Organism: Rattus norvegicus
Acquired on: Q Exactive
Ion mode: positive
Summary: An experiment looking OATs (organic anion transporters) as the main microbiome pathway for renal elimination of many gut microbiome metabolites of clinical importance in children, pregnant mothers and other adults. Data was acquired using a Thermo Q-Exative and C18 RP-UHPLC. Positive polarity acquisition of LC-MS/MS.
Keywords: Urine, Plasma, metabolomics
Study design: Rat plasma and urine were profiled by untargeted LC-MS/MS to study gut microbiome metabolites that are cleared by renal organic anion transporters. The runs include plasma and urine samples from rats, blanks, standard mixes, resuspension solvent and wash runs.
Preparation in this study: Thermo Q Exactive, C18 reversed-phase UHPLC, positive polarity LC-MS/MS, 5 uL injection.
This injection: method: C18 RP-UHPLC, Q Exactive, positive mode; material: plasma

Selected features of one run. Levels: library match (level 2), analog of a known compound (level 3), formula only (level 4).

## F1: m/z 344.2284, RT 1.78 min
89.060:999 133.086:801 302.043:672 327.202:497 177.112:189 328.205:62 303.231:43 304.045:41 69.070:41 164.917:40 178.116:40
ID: Best structure, with high confidence: heptaethylene glycol, OCCOCCOCCOCCOCCOCCOCCO (C14H30O8, [M+NH4]+). Class: Organooxygen compounds. Estimated probability 0.92.
Peak formulas, by exact mass: 69.070: C5H9+; 89.060: C4H9O2+ (piece *CCOCCO); 133.086: C6H13O3+ (piece *CCOCCOCCO); 177.112: C8H17O4+ (piece *CCOCCOCCOCCO); 327.202: C14H31O8+ loss of NH3
Structure candidates for C14H30O8 [M+NH4]+, most likely first: 92% heptaethylene glycol, OCCOCCOCCOCCOCCOCCOCCO; 8% other

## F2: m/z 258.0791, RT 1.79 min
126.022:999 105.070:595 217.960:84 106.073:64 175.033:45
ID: Likely formula C11H15NO4S ([M+H]+, ion C11H16NO4S+). Estimated probability 0.94.
Peak formulas, by exact mass: 105.070: C8H9+; 126.022: C2H8NO3S+
Structure candidates for C11H15NO4S [M+H]+, most likely first: 9% O=C(CCc1ccccc1)NCCS(=O)(=O)O (in silico); 91% other

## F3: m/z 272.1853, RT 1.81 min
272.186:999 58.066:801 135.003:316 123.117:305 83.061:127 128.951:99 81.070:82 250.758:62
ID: Likely formula C14H25NO4 ([M+H]+, ion C14H26NO4+). Class: Fatty Acyls. Estimated probability 0.92.
Peak formulas, by exact mass: 58.066: C3H8N+; 81.070: C6H9+; 123.117: C9H15+; 272.186: C14H26NO4+ precursor
Structure candidates for C14H25NO4 [M+H]+, most likely first: 25% COC(=O)CCC(=O)OC1CC(C)(C)NC(C)(C)C1; 23% CC1(C)CC(OC(=O)CCCC(=O)O)CC(C)(C)N1; 4% CC(CC(=O)OC1CC(C)(C)NC(C)(C)C1)C(=O)O; 48% other

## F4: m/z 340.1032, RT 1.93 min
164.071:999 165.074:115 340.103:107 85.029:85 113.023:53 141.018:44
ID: Likely formula C15H17NO8 ([M+H]+, ion C15H18NO8+). Class: Organooxygen compounds. Estimated probability 0.99.
Peak formulas, by exact mass: 85.029: C4H5O2+; 113.023: C5H5O3+; 141.018: C6H5O4+; 164.071: C9H10NO2+; 340.103: C15H18NO8+ precursor
Structure candidates for C15H17NO8 [M+H]+, most likely first: 29% O=C1CCc2cc(OC3OC(C(=O)O)C(O)C(O)C3O)ccc2N1; 4% C=CC(=O)Nc1ccc(OC2OC(C(=O)O)C(O)C(O)C2O)cc1; 4% 5-Hydroxy-6-methoxyindole glucuronide, COc1cc2[nH]ccc2cc1OC1OC(C(=O)O)C(O)C(O)C1O; 63% other

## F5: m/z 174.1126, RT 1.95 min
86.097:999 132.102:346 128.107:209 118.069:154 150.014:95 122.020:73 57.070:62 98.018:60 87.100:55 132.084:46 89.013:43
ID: Likely formula C8H15NO3 ([M+H]+, ion C8H16NO3+). Class: Carboxylic acids and derivatives. Estimated probability 0.96.
Peak formulas, by exact mass: 57.070: C4H9+; 86.097: C5H12N+ loss of C3H4O3; 128.107: C7H14NO+ loss of CH2O2; 132.102: C6H14NO2+ loss of C2H2O
Structure candidates for C8H15NO3 [M+H]+, most likely first: 19% N-acetyl-l-leucine, CC(=O)NC(CC(C)C)C(=O)O; 12% N-Acetyl-allo-isoleucine, CCC(C)C(NC(C)=O)C(=O)O; 10% N-acetyl-d-norleucine, CCCCC(NC(C)=O)C(=O)O; 59% other

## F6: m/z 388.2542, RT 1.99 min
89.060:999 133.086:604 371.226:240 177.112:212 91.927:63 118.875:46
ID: Best structure, with high confidence: Octaethylene glycol, OCCOCCOCCOCCOCCOCCOCCOCCO (C16H34O9, [M+NH4]+). Class: Organooxygen compounds. Estimated probability 0.90.
Peak formulas, by exact mass: 89.060: C4H9O2+ (piece *CCOCCO); 133.086: C6H13O3+ (piece *CCOCCOCCO); 177.112: C8H17O4+ (piece *CCOCCOCCOCCO); 371.226: C16H35O9+ loss of NH3
Structure candidates for C16H34O9 [M+NH4]+, most likely first: 90% Octaethylene glycol, OCCOCCOCCOCCOCCOCCOCCOCCO; 10% other

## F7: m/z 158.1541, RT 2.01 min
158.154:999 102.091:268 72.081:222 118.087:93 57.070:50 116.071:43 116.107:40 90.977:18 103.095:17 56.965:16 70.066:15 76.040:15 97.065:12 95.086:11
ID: Ion formula C9H20NO+; adduct and structure open. Estimated probability 0.99.
Peak formulas, by exact mass: 57.070: C4H9+; 70.066: C4H8N+ loss of C5H12O; 72.081: C4H10N+ loss of C5H10O; 95.086: C7H11+ loss of C2H9NO; 102.091: C5H12NO+ loss of C4H8; 116.107: C6H14NO+ loss of C3H6; 158.154: C9H20NO+ precursor

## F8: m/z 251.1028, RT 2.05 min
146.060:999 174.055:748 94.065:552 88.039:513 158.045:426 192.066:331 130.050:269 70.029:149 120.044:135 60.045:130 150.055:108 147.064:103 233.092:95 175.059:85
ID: [M+H]+ of C12H14N2O4; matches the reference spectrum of CC(=O)NC(CC(=O)c1ccccc1N)C(=O)O.
Peak formulas, by exact mass: 60.045: C2H6NO+; 70.029: C3H4NO+; 88.039: C3H6NO2+; 94.065: C6H8N+ (piece *c1ccccc1N); 120.044: C7H6NO+ (piece *C(=O)c1ccccc1N); 130.050: C5H8NO3+ (piece *CC(NC(C)=O)C(=O)O); 146.060: C9H8NO+; 150.055: C8H8NO2+; 158.045: C6H8NO4+ (piece *C(=O)CC(NC(C)=O)C(=O)O); 174.055: C10H8NO2+ loss of C2H7NO2; 192.066: C10H10NO3+ (piece *C(CC(=O)c1ccccc1N)C(=O)O); 233.092: C12H13N2O3+ loss of H2O

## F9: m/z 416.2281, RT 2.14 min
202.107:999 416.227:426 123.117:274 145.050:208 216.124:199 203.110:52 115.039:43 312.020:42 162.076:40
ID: Likely formula C20H33NO8 ([M+H]+, ion C20H34NO8+). Estimated probability 0.95.
Peak formulas, by exact mass: 115.039: C5H7O3+; 123.117: C9H15+; 145.050: C6H9O4+; 162.076: C6H12NO4+; 202.107: C9H16NO4+; 216.124: C10H18NO4+; 416.227: C20H34NO8+ precursor
Structure candidates for C20H33NO8 [M+H]+, most likely first: 21% COC(=O)CCC(=O)OC1CC(C)(C)N(CCOC(=O)CCC(=O)O)C(C)(C)C1 (in silico); 79% other

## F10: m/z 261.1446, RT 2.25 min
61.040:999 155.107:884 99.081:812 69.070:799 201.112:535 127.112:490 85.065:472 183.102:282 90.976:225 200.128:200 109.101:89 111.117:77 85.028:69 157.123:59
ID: Likely formula C11H20N2O5 ([M+H]+, ion C11H21N2O5+). Estimated probability 0.95.
Peak formulas, by exact mass: 69.070: C5H9+; 85.028: C4H5O2+; 85.065: C5H9O+; 99.081: C6H11O+; 109.101: C8H13+; 111.117: C8H15+; 127.112: C8H15O+; 155.107: C9H15O2+; 157.123: C9H17O2+; 183.102: C10H15O3+ loss of CH6N2O2; 200.128: C10H18NO3+ loss of CH3NO2; 201.112: C10H17O4+ loss of CH4N2O

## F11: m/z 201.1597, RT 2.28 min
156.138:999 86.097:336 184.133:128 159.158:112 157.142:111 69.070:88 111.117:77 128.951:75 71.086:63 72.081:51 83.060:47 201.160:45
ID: Likely formula C10H20N2O2 ([M+H]+, ion C10H21N2O2+). Estimated probability 0.94.
Peak formulas, by exact mass: 69.070: C5H9+; 71.086: C5H11+; 72.081: C4H10N+; 83.060: C4H7N2+; 86.097: C5H12N+; 111.117: C8H15+ loss of C2H6N2O2; 156.138: C9H18NO+ loss of CH3NO; 184.133: C10H18NO2+ loss of NH3; 201.160: C10H21N2O2+ precursor

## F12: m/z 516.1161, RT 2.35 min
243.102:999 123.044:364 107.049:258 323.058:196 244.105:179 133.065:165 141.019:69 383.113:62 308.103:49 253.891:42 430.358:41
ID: Likely formula C21H22O12S ([M+NH4]+, ion C21H26NO12S+). Estimated probability 0.95.
Peak formulas, by exact mass: 107.049: C7H7O+; 123.044: C7H7O2+; 133.065: C9H9O+; 141.019: C6H5O4+; 243.102: C15H15O3+; 323.058: C15H15O6S+

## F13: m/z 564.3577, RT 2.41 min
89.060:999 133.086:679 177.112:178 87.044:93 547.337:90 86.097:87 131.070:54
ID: Ion formula C24H54NO13+; adduct and structure open. Class: Organooxygen compounds. Estimated probability 1.00.
Peak formulas, by exact mass: 87.044: C4H7O2+; 89.060: C4H9O2+; 131.070: C6H11O3+; 133.086: C6H13O3+; 177.112: C8H17O4+

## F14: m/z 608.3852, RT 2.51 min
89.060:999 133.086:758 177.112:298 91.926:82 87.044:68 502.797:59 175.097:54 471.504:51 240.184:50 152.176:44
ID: Best structure, with high confidence: HO-PEG13-OH, OCCOCCOCCOCCOCCOCCOCCOCCOCCOCCOCCOCCOCCO (C26H54O14, [M+NH4]+). Class: Organooxygen compounds. Estimated probability 0.96.
Peak formulas, by exact mass: 87.044: C4H7O2+; 89.060: C4H9O2+ (piece *CCOCCO); 133.086: C6H13O3+ (piece *CCOCCOCCO); 175.097: C8H15O4+; 177.112: C8H17O4+ (piece *CCOCCOCCOCCO)
Structure candidates for C26H54O14 [M+NH4]+, most likely first: 96% HO-PEG13-OH, OCCOCCOCCOCCOCCOCCOCCOCCOCCOCCOCCOCCOCCO; 4% other

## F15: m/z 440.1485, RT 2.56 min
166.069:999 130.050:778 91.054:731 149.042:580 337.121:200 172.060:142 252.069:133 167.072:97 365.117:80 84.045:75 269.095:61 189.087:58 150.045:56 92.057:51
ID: Likely formula C19H25N3O7S ([M+H]+, ion C19H26N3O7S+). Class: Carboxylic acids and derivatives. Estimated probability 1.00.
Peak formulas, by exact mass: 84.045: C4H6NO+; 91.054: C7H7+; 130.050: C5H8NO3+; 149.042: C9H9S+; 166.069: C9H12NS+; 172.060: C7H10NO4+; 189.087: C7H13N2O4+; 252.069: C12H14NO3S+; 269.095: C12H17N2O3S+; 337.121: C16H21N2O4S+; 365.117: C17H21N2O5S+ loss of C2H5NO2
Structure candidates for C19H25N3O7S [M+H]+, most likely first: 22% CC(=O)NC(CCC(=O)NC(CSCc1ccccc1)C(=O)NCC(=O)O)C(=O)O (in silico); 78% other

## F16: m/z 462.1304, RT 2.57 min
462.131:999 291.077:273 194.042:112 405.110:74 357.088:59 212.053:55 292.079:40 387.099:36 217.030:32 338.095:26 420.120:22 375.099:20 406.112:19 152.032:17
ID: Likely formula C19H25N3O7S ([M+Na]+, ion C19H25N3NaO7S+). Class: Carboxylic acids and derivatives. Estimated probability 0.98.
Peak formulas, by exact mass: 152.032: C5H7NNaO3+; 194.042: C7H9NNaO4+; 357.088: C16H18N2NaO4S+; 375.099: C16H20N2NaO5S+ loss of C3H5NO2; 387.099: C17H20N2NaO5S+ loss of C2H5NO2; 420.120: C17H23N3NaO6S+ loss of C2H2O; 462.131: C19H25N3NaO7S+ precursor
Structure candidates for C19H25N3O7S [M+Na]+, most likely first: 22% CC(=O)NC(CCC(=O)NC(CSCc1ccccc1)C(=O)NCC(=O)O)C(=O)O (in silico); 78% other

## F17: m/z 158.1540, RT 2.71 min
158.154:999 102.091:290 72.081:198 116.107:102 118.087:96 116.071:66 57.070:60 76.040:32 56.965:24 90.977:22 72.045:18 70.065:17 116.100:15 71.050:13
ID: Ion formula C9H20NO+; adduct and structure open. Estimated probability 0.99.
Peak formulas, by exact mass: 57.070: C4H9+; 70.065: C4H8N+ loss of C5H12O; 71.050: C4H7O+ loss of C5H13N; 72.045: C3H6NO+ loss of C6H14; 72.081: C4H10N+ loss of C5H10O; 102.091: C5H12NO+ loss of C4H8; 116.107: C6H14NO+ loss of C3H6; 158.154: C9H20NO+ precursor

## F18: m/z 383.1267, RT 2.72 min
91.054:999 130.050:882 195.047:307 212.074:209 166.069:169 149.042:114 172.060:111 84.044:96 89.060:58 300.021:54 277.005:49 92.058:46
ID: Likely formula C17H22N2O6S ([M+H]+, ion C17H23N2O6S+). Class: Carboxylic acids and derivatives. Estimated probability 0.98.
Peak formulas, by exact mass: 84.044: C4H6NO+; 89.060: C4H9O2+; 91.054: C7H7+; 130.050: C5H8NO3+; 149.042: C9H9S+; 166.069: C9H12NS+; 172.060: C7H10NO4+; 195.047: C10H11O2S+; 212.074: C10H14NO2S+
Structure candidates for C17H22N2O6S [M+H]+, most likely first: 23% CC(=O)NC(CCC(=O)NC(CSCc1ccccc1)C(=O)O)C(=O)O (in silico); 77% other

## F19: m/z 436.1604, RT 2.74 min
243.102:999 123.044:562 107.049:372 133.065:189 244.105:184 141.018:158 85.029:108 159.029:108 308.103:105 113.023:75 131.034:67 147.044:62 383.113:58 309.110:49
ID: Likely formula C21H22O9 ([M+NH4]+, ion C21H26NO9+). Class: Isoflavonoids. Estimated probability 0.99.
Peak formulas, by exact mass: 85.029: C4H5O2+; 107.049: C7H7O+; 113.023: C5H5O3+; 123.044: C7H7O2+; 131.034: C5H7O4+; 133.065: C9H9O+; 141.018: C6H5O4+; 147.044: C9H7O2+; 159.029: C6H7O5+; 243.102: C15H15O3+; 308.103: C19H16O4+•; 383.113: C21H19O7+ loss of 2 H2O + NH3
Structure candidates for C21H22O9 [M+NH4]+, most likely first: 27% Equol 7-O-glucuronide, O=C(O)C1OC(Oc2ccc3c(c2)OCC(c2ccc(O)cc2)C3)C(O)C(O)C1O; 9% Equol 4'-O-glucuronide, O=C(O)C1OC(Oc2ccc(C3COc4cc(O)ccc4C3)cc2)C(O)C(O)C1O; 64% other

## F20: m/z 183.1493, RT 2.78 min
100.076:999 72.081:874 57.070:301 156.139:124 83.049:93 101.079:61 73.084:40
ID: Ion formula C10H19N2O+; adduct and structure open. Estimated probability 1.00.
Peak formulas, by exact mass: 57.070: C4H9+; 72.081: C4H10N+; 83.049: C5H7O+; 100.076: C5H10NO+ loss of C5H9N; 156.139: C9H18NO+ loss of HCN

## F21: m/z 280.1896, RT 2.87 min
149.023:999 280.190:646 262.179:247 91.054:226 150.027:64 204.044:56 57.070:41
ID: Formula C16H25NO3 ([M+H]+), rings plus double bonds: 5. No structure assigned.
Peak formulas, by exact mass: 57.070: C4H9+; 91.054: C7H7+; 149.023: C8H5O3+; 262.179: C16H24NO2+ loss of H2O; 280.190: C16H26NO3+ precursor

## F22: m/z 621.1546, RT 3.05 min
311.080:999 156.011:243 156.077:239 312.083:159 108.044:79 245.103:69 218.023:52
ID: Ion formula C24H29N8O8S2+; adduct and structure open. Class: Benzene and substituted derivatives. Estimated probability 0.98.
Peak formulas, by exact mass: 108.044: C6H6NO+; 156.011: C6H6NO2S+; 156.077: C6H10N3O2+

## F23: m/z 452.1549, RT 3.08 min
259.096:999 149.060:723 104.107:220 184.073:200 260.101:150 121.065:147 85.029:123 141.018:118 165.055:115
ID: Ion formula C21H26NO10+; adduct and structure open. Estimated probability 0.97.
Peak formulas, by exact mass: 85.029: C4H5O2+; 121.065: C8H9O+; 141.018: C6H5O4+; 149.060: C9H9O2+; 165.055: C9H9O3+; 184.073: C9H12O4+•; 259.096: C15H15O4+

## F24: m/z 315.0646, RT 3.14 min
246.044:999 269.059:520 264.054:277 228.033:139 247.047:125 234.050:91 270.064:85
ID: Ion C12H15N2O6S+; neutral C12H14N2O6S, RDBE 7; structure open.
Peak formulas, by exact mass: 228.033: C9H10NO4S+ loss of C3H5NO2; 246.044: C9H12NO5S+ loss of C3H3NO; 269.059: C11H13N2O4S+ loss of CH2O2

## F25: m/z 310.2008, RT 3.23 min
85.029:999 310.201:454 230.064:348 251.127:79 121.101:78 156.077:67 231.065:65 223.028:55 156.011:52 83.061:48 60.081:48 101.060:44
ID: CAR 10:3, C17H27NO4, [M+H]+; acylcarnitine by its class-specific fragments. Double-bond position and branching are not determined.
Peak formulas, by exact mass: 60.081: C3H10N+; 85.029: C4H5O2+; 101.060: C5H9O2+; 121.101: C9H13+; 251.127: C14H19O4+ loss of C3H9N; 310.201: C17H28NO4+ precursor

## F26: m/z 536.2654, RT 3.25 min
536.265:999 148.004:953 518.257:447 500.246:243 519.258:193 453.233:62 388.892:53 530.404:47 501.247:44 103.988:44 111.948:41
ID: Likely formula C26H43NO7S ([M+Na]+, ion C26H43NNaO7S+). Class: Steroids and steroid derivatives. Estimated probability 0.95.
Peak formulas, by exact mass: 148.004: C2H7NNaO3S+; 518.257: C26H41NNaO6S+ loss of H2O; 536.265: C26H43NNaO7S+ precursor
Structure candidates for C26H43NO7S [M+Na]+, most likely first: 10% 7-oxo-taurodeoxycholate, CC(CCC(=O)NCCS(=O)(=O)O)C1CCC2C3C(=O)CC4CC(O)CCC4(C)C3CC(O)C12C; 90% other

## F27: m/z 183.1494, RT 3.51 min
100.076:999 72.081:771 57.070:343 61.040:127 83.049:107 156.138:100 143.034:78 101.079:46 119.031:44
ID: Ion formula C10H19N2O+; adduct and structure open. Estimated probability 1.00.
Peak formulas, by exact mass: 57.070: C4H9+; 72.081: C4H10N+; 83.049: C5H7O+; 100.076: C5H10NO+ loss of C5H9N; 156.138: C9H18NO+ loss of HCN

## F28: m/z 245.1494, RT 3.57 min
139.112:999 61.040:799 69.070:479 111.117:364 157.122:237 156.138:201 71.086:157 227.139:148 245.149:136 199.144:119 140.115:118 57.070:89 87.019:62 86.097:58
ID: Ion formula C11H21N2O4+; adduct and structure open. Class: Carboxylic acids and derivatives. Estimated probability 1.00.
Peak formulas, by exact mass: 57.070: C4H9+; 69.070: C5H9+; 71.086: C5H11+; 86.097: C5H12N+; 87.019: C2H3N2O2+; 111.117: C8H15+; 139.112: C9H15O+; 156.138: C9H18NO+ loss of C2H3NO3; 157.122: C9H17O2+ loss of C2H4N2O2; 199.144: C10H19N2O2+ loss of CH2O2; 227.139: C11H19N2O3+ loss of H2O; 245.149: C11H21N2O4+ precursor

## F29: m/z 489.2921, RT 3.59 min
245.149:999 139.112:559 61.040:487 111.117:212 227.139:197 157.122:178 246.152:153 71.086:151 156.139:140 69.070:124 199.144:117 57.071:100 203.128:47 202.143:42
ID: Ion formula C22H41N4O8+; adduct and structure open. Class: Carboxylic acids and derivatives. Estimated probability 0.92.
Peak formulas, by exact mass: 57.071: C4H9+; 69.070: C5H9+; 71.086: C5H11+; 111.117: C8H15+; 139.112: C9H15O+; 156.139: C9H18NO+; 157.122: C9H17O2+; 199.144: C10H19N2O2+; 202.143: C10H20NO3+; 203.128: C10H19O4+; 227.139: C11H19N2O3+; 245.149: C11H21N2O4+

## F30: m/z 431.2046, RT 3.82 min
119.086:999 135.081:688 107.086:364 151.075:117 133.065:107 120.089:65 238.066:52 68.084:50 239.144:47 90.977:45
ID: Ion formula C24H31O7+; adduct and structure open. Estimated probability 0.98.
Peak formulas, by exact mass: 107.086: C8H11+; 119.086: C9H11+; 133.065: C9H9O+; 135.081: C9H11O+; 151.075: C9H11O2+; 239.144: C17H19O+

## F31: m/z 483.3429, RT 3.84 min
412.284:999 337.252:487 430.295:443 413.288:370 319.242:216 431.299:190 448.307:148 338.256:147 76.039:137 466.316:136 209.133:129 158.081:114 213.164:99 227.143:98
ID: Level 3: C26H43NO6 | [M+NH4]+ | glycocholic acid or isomer | CC(CCC(=O)NCC(=O)O)C1CCC2C3C(O)CC4CC(O)CCC4(C)C3CC(O)C12C. Class: Lipids and lipid-like molecules / Steroids and steroid derivatives.
Peak formulas, by exact mass: 76.039: C2H6NO2+; 158.081: C7H12NO3+; 209.133: C16H17+; 213.164: C16H21+; 227.143: C16H19O+; 319.242: C24H31+; 337.252: C24H33O+; 412.284: C26H38NO3+ loss of H9NO3; 430.295: C26H40NO4+ loss of 2 H2O + NH3

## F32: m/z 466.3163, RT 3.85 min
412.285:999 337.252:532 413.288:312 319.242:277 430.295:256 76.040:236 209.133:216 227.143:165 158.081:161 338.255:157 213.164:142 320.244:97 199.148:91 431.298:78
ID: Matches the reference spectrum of glycocholic acid. Formula C26H43NO6, ion [M+H]+, structure CC(CCC(=O)NCC(=O)O)C1CCC2C3C(O)CC4CC(O)CCC4(C)C3CC(O)C12C. Regioisomers cannot be ruled out by MS2. Compound class: Lipids and lipid-like molecules / Steroids and steroid derivatives.
Peak formulas, by exact mass: 76.040: C2H6NO2+; 158.081: C7H12NO3+ (piece *C(C)CCC(=O)NCC(=O)O); 199.148: C15H19+; 209.133: C16H17+; 213.164: C16H21+; 227.143: C16H19O+; 319.242: C24H31+; 337.252: C24H33O+; 412.285: C26H38NO3+ loss of 3 H2O; 430.295: C26H40NO4+ loss of 2 H2O

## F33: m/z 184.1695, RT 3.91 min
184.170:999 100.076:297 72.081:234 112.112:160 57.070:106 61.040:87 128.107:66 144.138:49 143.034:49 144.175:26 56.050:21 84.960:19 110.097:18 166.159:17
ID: Ion formula C11H22NO+; adduct and structure open. Estimated probability 0.94.
Peak formulas, by exact mass: 56.050: C3H6N+; 57.070: C4H9+; 72.081: C4H10N+; 100.076: C5H10NO+ loss of C6H12; 110.097: C7H12N+ loss of C4H10O; 112.112: C7H14N+ loss of C4H8O; 128.107: C7H14NO+ loss of C4H8; 144.138: C8H18NO+ loss of C3H4; 166.159: C11H20N+ loss of H2O; 184.170: C11H22NO+ precursor
